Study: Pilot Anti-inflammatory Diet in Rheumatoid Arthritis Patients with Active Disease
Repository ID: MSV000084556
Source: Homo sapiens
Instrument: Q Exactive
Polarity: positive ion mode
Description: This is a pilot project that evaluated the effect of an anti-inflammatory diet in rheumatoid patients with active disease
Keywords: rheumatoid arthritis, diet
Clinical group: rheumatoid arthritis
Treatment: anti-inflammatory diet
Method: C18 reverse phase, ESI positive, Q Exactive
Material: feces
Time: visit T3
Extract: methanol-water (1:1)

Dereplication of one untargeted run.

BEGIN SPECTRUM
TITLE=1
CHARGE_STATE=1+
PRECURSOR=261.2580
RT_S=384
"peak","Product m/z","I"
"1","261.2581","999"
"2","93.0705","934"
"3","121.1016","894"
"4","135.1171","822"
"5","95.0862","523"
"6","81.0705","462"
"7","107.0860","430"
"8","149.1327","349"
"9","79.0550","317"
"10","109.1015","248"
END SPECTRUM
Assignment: Peaks explained: 135.1171 C10H15+, 121.1016 C9H13+, 107.0860 C8H11+, 95.0862 C7H11+, 93.0705 C7H9+, 81.0705 C6H9+. The ion is C19H33+.

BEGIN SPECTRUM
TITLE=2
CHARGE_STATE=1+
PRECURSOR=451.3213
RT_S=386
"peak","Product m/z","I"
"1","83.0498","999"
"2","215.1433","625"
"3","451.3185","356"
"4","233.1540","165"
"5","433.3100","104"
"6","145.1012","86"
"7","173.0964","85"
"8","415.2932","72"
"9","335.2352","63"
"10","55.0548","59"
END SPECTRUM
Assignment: Best ion formula, uncertain: C30H43O3+.

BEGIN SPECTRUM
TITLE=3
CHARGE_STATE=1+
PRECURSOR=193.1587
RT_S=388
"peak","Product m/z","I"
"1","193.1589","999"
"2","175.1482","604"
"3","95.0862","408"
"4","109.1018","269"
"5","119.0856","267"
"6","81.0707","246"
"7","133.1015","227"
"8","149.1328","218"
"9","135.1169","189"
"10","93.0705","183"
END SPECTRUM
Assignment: Fragments: 175.1482 C13H19+, 133.1015 C10H13+, 119.0856 C9H11+, 109.1018 C8H13+, 95.0862 C7H11+, 81.0707 C6H9+. Level 3: related to the [M+H-2H2O]+ ion of 12-Hydroxy lauric acid, O=C(O)CCCCCCCCCCCO, with +C (+12.0000 Da). Ion formula C13H21O+. The link is tentative.
